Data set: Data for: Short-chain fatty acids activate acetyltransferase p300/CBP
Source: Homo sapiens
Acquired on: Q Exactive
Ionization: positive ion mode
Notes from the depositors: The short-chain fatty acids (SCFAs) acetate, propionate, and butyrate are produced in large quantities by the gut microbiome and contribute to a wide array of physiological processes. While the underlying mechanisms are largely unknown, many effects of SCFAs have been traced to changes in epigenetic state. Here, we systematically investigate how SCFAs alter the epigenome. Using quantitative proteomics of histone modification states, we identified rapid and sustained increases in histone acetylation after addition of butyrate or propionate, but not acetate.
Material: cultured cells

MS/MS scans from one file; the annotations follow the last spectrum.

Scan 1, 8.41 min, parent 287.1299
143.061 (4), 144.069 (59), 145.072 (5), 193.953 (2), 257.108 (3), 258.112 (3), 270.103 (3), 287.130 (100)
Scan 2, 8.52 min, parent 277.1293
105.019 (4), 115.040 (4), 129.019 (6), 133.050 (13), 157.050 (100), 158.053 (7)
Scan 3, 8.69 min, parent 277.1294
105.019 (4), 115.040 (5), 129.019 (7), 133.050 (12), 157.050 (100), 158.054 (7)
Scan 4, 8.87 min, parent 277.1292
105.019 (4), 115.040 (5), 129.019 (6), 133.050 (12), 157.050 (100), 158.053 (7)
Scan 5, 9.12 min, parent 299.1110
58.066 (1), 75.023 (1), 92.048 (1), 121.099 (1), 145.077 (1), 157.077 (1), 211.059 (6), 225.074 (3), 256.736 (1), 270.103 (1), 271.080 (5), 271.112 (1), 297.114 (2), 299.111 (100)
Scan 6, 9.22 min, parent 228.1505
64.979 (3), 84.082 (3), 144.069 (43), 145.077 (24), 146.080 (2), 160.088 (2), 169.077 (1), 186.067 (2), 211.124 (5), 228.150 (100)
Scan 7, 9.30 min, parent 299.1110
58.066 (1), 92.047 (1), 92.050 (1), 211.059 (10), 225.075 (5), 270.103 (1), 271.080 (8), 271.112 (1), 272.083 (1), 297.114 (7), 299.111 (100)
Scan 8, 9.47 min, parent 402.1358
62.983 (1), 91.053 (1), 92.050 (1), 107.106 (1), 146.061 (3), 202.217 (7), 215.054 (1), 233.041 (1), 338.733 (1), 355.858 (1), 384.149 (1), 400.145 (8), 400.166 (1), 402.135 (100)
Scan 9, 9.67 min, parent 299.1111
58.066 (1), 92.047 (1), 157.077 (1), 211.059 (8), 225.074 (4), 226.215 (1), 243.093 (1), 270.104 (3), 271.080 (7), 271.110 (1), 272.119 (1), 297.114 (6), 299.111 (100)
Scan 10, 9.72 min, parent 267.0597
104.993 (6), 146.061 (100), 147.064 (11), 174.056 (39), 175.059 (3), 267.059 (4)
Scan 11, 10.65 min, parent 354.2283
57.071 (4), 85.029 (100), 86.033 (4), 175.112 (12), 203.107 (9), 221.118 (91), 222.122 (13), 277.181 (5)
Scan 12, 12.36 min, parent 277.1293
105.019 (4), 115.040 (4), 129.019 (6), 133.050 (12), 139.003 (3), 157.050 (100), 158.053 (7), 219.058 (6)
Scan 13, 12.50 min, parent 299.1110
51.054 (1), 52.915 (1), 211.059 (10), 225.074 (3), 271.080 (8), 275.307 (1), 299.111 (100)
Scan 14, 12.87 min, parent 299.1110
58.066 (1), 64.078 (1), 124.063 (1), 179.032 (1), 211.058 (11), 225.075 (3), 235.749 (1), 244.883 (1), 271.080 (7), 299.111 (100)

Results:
1 (287.1299): Best ion formula, uncertain: C18H15N4+. (p = 0.64).
Assigned peaks: 143.061 = C9H7N2+; 144.069 = C9H8N2+•; 270.103 = C18H12N3+ (loss of NH3); 287.130 = C18H15N4+ precursor
2 (277.1293): Neutral formula C12H20O7 ([M+H]+); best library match Triethyl citrate, SMILES CCOC(=O)CC(O)(CC(=O)OCC)C(=O)OCC.
Assigned peaks: 105.019 = C3H5O4+; 115.040 = C5H7O3+
3 (277.1294): [M+H]+, C12H20O7, CCOC(=O)CC(O)(CC(=O)OCC)C(=O)OCC, Triethyl citrate [level 2].
Assigned peaks: 105.019 = C3H5O4+; 115.040 = C5H7O3+
4 (277.1292): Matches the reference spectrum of Triethyl citrate. Formula C12H20O7, ion [M+H]+, structure CCOC(=O)CC(O)(CC(=O)OCC)C(=O)OCC.
Assigned peaks: 105.019 = C3H5O4+; 115.040 = C5H7O3+
5 (299.1110): Best structure, with high confidence: Triethyl citrate, CCOC(=O)CC(O)(CC(=O)OCC)C(=O)OCC (C12H20O7, [M+Na]+). Class: Carboxylic acids and derivatives. (p = 0.92).
Assigned peaks: 211.059 = C8H12NaO5+ (loss of C4H8O2); 225.074 = C9H14NaO5+ (loss of C3H6O2); 271.080 = C10H16NaO7+ (loss of C2H4); 299.111 = C12H20NaO7+ precursor
Candidates for C12H20O7 [M+Na]+, with the chance of each: Triethyl citrate, CCOC(=O)CC(O)(CC(=O)OCC)C(=O)OCC: 0.92; none of these: 0.08
6 (228.1505): Likely formula C14H17N3 ([M+H]+, ion C14H18N3+). Class: Quinolines and derivatives. (p = 0.99).
Assigned peaks: 84.082 = C5H10N+; 144.069 = C9H8N2+•; 145.077 = C9H9N2+ (loss of C5H9N); 211.124 = C14H15N2+ (loss of NH3); 228.150 = C14H18N3+ precursor
7 (299.1110): Best structure, with high confidence: Triethyl citrate, CCOC(=O)CC(O)(CC(=O)OCC)C(=O)OCC (C12H20O7, [M+Na]+). Class: Carboxylic acids and derivatives. (p = 0.95).
Assigned peaks: 211.059 = C8H12NaO5+ (loss of C4H8O2); 225.075 = C9H14NaO5+ (loss of C3H6O2); 271.080 = C10H16NaO7+ (loss of C2H4); 299.111 = C12H20NaO7+ precursor
Candidates for C12H20O7 [M+Na]+, with the chance of each: Triethyl citrate, CCOC(=O)CC(O)(CC(=O)OCC)C(=O)OCC: 0.95; none of these: 0.05
8 (402.1358): Not annotated.
9 (299.1111): Best structure, with high confidence: Triethyl citrate, CCOC(=O)CC(O)(CC(=O)OCC)C(=O)OCC (C12H20O7, [M+Na]+).
Assigned peaks: 211.059 = C8H12NaO5+ (loss of C4H8O2); 225.074 = C9H14NaO5+ (loss of C3H6O2); 271.080 = C10H16NaO7+ (loss of C2H4); 299.111 = C12H20NaO7+ precursor
Candidates for C12H20O7 [M+Na]+, with the chance of each: Triethyl citrate, CCOC(=O)CC(O)(CC(=O)OCC)C(=O)OCC: 0.95; none of these: 0.05
10 (267.0597): Not annotated.
11 (354.2283): No confident match or formula.
12 (277.1293): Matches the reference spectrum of Triethyl citrate. Formula C12H20O7, ion [M+H]+, structure CCOC(=O)CC(O)(CC(=O)OCC)C(=O)OCC.
Assigned peaks: 105.019 = C3H5O4+; 115.040 = C5H7O3+
13 (299.1110): Best structure, with high confidence: Triethyl citrate, CCOC(=O)CC(O)(CC(=O)OCC)C(=O)OCC (C12H20O7, [M+Na]+). (p = 0.93).
Assigned peaks: 211.059 = C8H12NaO5+ (loss of C4H8O2); 225.074 = C9H14NaO5+ (loss of C3H6O2); 271.080 = C10H16NaO7+ (loss of C2H4); 299.111 = C12H20NaO7+ precursor
Candidates for C12H20O7 [M+Na]+, with the chance of each: Triethyl citrate, CCOC(=O)CC(O)(CC(=O)OCC)C(=O)OCC: 0.93; none of these: 0.07
14 (299.1110): Best structure, with high confidence: Triethyl citrate, CCOC(=O)CC(O)(CC(=O)OCC)C(=O)OCC (C12H20O7, [M+Na]+). Class: Carboxylic acids and derivatives. (p = 0.91).
Assigned peaks: 179.032 = C7H8NaO4+; 211.058 = C8H12NaO5+ (loss of C4H8O2); 225.075 = C9H14NaO5+ (loss of C3H6O2); 271.080 = C10H16NaO7+ (loss of C2H4); 299.111 = C12H20NaO7+ precursor
Candidates for C12H20O7 [M+Na]+, with the chance of each: Triethyl citrate, CCOC(=O)CC(O)(CC(=O)OCC)C(=O)OCC: 0.91; none of these: 0.09
